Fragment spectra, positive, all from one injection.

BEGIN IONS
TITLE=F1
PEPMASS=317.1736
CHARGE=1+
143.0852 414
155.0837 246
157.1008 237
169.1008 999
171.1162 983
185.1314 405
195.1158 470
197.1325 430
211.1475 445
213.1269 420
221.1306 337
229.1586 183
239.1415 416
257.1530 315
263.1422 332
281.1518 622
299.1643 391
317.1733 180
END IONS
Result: Composition C19H25O4+; not identified further. Estimated probability 1.00. tR 192 s.
Peak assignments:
  143.0852: C11H11+
  157.1008: C12H13+
  169.1008: C13H13+
  171.1162: C13H15+
  185.1314: C14H17+
  195.1158: C15H15+
  197.1325: C15H17+
  211.1475: C16H19+
  213.1269: C15H17O+
  221.1306: C17H17+ loss of C2H8O4
  229.1586: C16H21O+ loss of C3H4O3
  239.1415: C17H19O+ loss of C2H6O3
  257.1530: C17H21O2+ loss of C2H4O2
  263.1422: C19H19O+ loss of 3 H2O
  281.1518: C19H21O2+ loss of 2 H2O
  299.1643: C19H23O3+ loss of H2O
  317.1733: C19H25O4+ precursor

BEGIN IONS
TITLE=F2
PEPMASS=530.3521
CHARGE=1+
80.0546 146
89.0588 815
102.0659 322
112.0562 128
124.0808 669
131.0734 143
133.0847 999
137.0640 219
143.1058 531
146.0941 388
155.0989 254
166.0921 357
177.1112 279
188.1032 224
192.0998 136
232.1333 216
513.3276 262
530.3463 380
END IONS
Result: Composition C24H52NO11+; not identified further. Estimated probability 0.97. tR 258 s.
Peak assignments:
  89.0588: C4H9O2+
  133.0847: C6H13O3+
  143.1058: C8H15O2+
  232.1333: C14H18NO2+
  513.3276: C24H49O11+ loss of NH3
  530.3463: C24H52NO11+ precursor

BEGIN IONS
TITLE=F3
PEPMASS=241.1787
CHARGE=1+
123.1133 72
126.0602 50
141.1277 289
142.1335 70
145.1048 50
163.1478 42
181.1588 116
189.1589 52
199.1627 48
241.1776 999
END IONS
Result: Composition C14H25O3+; not identified further. Estimated probability 0.99. tR 291 s.
Peak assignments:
  141.1277: C9H17O+
  163.1478: C12H19+ loss of C2H6O3
  181.1588: C12H21O+ loss of C2H4O2
  241.1776: C14H25O3+ precursor

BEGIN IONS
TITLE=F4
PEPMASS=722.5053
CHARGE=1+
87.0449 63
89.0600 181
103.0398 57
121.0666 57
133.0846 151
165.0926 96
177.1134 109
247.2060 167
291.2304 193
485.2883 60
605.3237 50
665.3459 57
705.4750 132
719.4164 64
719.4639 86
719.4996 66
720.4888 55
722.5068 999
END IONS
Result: Composition C37H72NO12+; not identified further. Estimated probability 0.96. tR 380 s.
Peak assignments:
  87.0449: C4H7O2+
  89.0600: C4H9O2+
  103.0398: C4H7O3+
  133.0846: C6H13O3+
  247.2060: C17H27O+
  291.2304: C19H31O2+
  705.4750: C37H69O12+ loss of NH3
  722.5068: C37H72NO12+ precursor

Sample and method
Organism: Homo sapiens
Mass spectrometer: maXis
Preparation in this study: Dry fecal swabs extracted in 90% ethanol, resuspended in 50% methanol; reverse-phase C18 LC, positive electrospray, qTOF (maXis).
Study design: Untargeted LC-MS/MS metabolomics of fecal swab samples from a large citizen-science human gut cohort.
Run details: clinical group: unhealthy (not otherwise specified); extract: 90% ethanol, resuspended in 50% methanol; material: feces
Study: AmericanGut3K dataset
Keywords: Fecal
Accession: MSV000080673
